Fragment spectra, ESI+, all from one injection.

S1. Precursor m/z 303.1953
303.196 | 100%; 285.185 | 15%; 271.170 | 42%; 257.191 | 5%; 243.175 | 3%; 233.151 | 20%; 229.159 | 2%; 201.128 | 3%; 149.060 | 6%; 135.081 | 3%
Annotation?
C19H27O3+; most likely C19H26O3 as [M+H]+. No structure assigned. Retention 10.5 min.
Peak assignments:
303.196: C19H27O3+ precursor
285.185: C19H25O2+ loss of H2O
271.170: C18H23O2+ loss of CH4O
257.191: C18H25O+ loss of CH2O2
243.175: C17H23O+ loss of C2H4O2
229.159: C16H21O+ loss of C3H6O2
201.128: C14H17O+
149.060: C9H9O2+
135.081: C9H11O+

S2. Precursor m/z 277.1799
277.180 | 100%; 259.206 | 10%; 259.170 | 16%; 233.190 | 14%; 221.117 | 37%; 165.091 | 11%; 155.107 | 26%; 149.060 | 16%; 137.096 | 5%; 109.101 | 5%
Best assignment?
Ion formula C17H25O3+; adduct and structure open. Retention 10.6 min.
Peak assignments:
277.180: C17H25O3+ precursor
259.170: C17H23O2+ loss of H2O
233.190: C16H25O+ loss of CO2
221.117: C13H17O3+ loss of C4H8
165.091: C10H13O2+
155.107: C9H15O2+
149.060: C9H9O2+
137.096: C9H13O+
109.101: C8H13+

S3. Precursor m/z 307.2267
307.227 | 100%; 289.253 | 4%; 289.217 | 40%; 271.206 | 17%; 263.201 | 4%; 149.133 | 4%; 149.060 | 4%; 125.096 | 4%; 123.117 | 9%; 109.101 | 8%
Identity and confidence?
Ion formula C19H31O3+; adduct and structure open. Retention 10.9 min.
Peak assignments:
307.227: C19H31O3+ precursor
289.217: C19H29O2+ loss of H2O
271.206: C19H27O+ loss of 2 H2O
263.201: C17H27O2+ loss of C2H4O
149.133: C11H17+
149.060: C9H9O2+
125.096: C8H13O+
123.117: C9H15+
109.101: C8H13+

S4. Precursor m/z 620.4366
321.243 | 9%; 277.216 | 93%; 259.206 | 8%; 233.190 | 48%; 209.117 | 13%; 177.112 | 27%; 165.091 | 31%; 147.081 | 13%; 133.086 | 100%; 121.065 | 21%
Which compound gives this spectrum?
C32H62NO10+; most likely C32H58O10 as [M+NH4]+. No structure assigned. Class: Benzene and substituted derivatives. Retention 10.9 min.
Structure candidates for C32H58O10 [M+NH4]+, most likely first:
Igepal CA, CC(C)(C)CC(C)(C)c1ccc(OCCOCCOCCOCCOCCOCCOCCOCCOCCO)cc1 0.44
CCCCCCCCc1ccc(OCCOCCOCCOCCOCCOCCOCCOCCOCCO)cc1 0.14
not listed 0.42
Peak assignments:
321.243: C20H33O3+
277.216: C18H29O2+
259.206: C18H27O+
233.190: C16H25O+
209.117: C12H17O3+
177.112: C8H17O4+
165.091: C10H13O2+
147.081: C10H11O+
133.086: C6H13O3+
121.065: C8H9O+

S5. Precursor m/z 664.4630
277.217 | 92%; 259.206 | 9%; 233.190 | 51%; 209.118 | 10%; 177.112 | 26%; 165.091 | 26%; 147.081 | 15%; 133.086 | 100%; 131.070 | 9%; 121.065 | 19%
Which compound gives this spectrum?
C34H66NO11+; most likely C34H62O11 as [M+NH4]+. No structure assigned. Class: Benzene and substituted derivatives. Retention 11.0 min.
Structure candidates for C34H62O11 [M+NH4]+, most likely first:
Oxtoxynol-10, CC(C)(C)CC(C)(C)c1ccc(OCCOCCOCCOCCOCCOCCOCCOCCOCCOCCO)cc1 0.47
CCCCCCCCc1ccc(OCCOCCOCCOCCOCCOCCOCCOCCOCCOCCO)cc1 0.09
CCCCCC(C)(C)c1ccc(OCCOCCOCCOCCOCCOCCOCCOCCOCCOCCO)cc1 0.03
not listed 0.41
Peak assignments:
277.217: C18H29O2+
259.206: C18H27O+
233.190: C16H25O+
209.118: C12H17O3+
177.112: C8H17O4+
165.091: C10H13O2+
147.081: C10H11O+
133.086: C6H13O3+
131.070: C6H11O3+
121.065: C8H9O+

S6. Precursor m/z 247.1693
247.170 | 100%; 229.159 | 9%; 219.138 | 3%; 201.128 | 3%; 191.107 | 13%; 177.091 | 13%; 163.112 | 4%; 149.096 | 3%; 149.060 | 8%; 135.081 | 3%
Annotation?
Ion formula C16H23O2+; adduct and structure open. Retention 11.0 min.
Structure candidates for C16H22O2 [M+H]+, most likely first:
3-(4-ethoxyphenyl)-2,2-diethylcyclobutan-1-one, CCOc1ccc(C2CC(=O)C2(CC)CC)cc1 0.10
not listed 0.90
Peak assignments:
247.170: C16H23O2+ precursor
229.159: C16H21O+ loss of H2O
219.138: C14H19O2+ loss of C2H4
201.128: C14H17O+ loss of C2H6O
191.107: C12H15O2+ loss of C4H8
177.091: C11H13O2+ loss of C5H10
163.112: C11H15O+ loss of C5H8O
149.096: C10H13O+ loss of C6H10O
149.060: C9H9O2+ loss of C7H14
135.081: C9H11O+

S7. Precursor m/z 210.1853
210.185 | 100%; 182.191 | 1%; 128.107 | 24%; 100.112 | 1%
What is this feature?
C13H24NO+; most likely C13H23NO as [M+H]+. No structure assigned. Retention 11.2 min.
Peak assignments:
210.185: C13H24NO+ precursor
182.191: C12H24N+ loss of CO
128.107: C7H14NO+ loss of C6H10
100.112: C6H14N+

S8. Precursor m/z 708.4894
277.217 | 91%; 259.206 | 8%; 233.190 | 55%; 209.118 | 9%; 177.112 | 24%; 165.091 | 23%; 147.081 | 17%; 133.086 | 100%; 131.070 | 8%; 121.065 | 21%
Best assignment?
C36H70NO12+; most likely C36H66O12 as [M+NH4]+. No structure assigned. Retention 11.4 min.
Structure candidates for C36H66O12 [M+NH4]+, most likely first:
Octoxynol-11, CC(C)(C)CC(C)(C)c1ccc(OCCOCCOCCOCCOCCOCCOCCOCCOCCOCCOCCO)cc1 0.44
CCCCCCCCc1ccc(OCCOCCOCCOCCOCCOCCOCCOCCOCCOCCOCCO)cc1 0.20
not listed 0.36
Peak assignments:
277.217: C18H29O2+
259.206: C18H27O+
233.190: C16H25O+
209.118: C12H17O3+
177.112: C8H17O4+
165.091: C10H13O2+
147.081: C10H11O+
133.086: C6H13O3+
131.070: C6H11O3+
121.065: C8H9O+

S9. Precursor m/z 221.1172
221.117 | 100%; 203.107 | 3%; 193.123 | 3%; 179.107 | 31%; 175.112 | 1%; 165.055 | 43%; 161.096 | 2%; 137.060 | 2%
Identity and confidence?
Ion formula C13H17O3+; adduct and structure open. Retention 11.4 min.
Peak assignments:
221.117: C13H17O3+ precursor
203.107: C13H15O2+ loss of H2O
193.123: C12H17O2+ loss of CO
179.107: C11H15O2+ loss of C2H2O
165.055: C9H9O3+ loss of C4H8

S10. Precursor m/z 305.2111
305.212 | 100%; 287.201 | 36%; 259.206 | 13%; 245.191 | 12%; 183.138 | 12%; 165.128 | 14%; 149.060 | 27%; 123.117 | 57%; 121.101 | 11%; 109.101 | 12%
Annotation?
Ion formula C19H29O3+; adduct and structure open. Retention 11.5 min.
Peak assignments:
305.212: C19H29O3+ precursor
287.201: C19H27O2+ loss of H2O
259.206: C18H27O+ loss of CH2O2
245.191: C17H25O+ loss of C2H4O2
183.138: C11H19O2+
165.128: C11H17O+
149.060: C9H9O2+
123.117: C9H15+
121.101: C9H13+
109.101: C8H13+

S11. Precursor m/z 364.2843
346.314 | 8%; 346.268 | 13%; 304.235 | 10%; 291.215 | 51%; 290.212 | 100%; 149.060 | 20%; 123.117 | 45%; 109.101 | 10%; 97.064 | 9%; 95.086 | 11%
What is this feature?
Ion formula C22H38NO3+; adduct and structure open. Retention 11.5 min.
Peak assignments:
290.212: C18H28NO2+ loss of C4H10O
149.060: C9H9O2+
123.117: C9H15+
109.101: C8H13+
97.064: C6H9O+
95.086: C7H11+

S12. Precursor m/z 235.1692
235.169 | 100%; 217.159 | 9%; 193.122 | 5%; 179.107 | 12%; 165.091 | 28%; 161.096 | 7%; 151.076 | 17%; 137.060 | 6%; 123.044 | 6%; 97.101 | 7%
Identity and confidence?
C15H23O2+; most likely C15H22O2 as [M+H]+. No structure assigned. Retention 11.6 min.
Peak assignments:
235.169: C15H23O2+ precursor
217.159: C15H21O+ loss of H2O
193.122: C12H17O2+ loss of C3H6
179.107: C11H15O2+ loss of C4H8
165.091: C10H13O2+ loss of C5H10
161.096: C11H13O+ loss of C4H10O
151.076: C9H11O2+ loss of C6H12
137.060: C8H9O2+ loss of C7H14
123.044: C7H7O2+
97.101: C7H13+

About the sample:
Sample origin: Homo sapiens
Instrument: LTQ Orbitrap Velos
Study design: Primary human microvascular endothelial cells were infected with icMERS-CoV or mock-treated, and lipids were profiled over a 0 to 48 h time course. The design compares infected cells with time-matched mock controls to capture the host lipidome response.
Treatment: icMERS-CoV infection
Method: lipidomics, positive mode, HSS T3 column, LTQ Orbitrap Velos
Extract: MPLEx chloroform phase (lipids)
Material: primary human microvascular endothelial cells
Time: 36 h
Study: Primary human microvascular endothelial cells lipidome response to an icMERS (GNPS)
Tags: omics, lipidomics, MERS-CoV
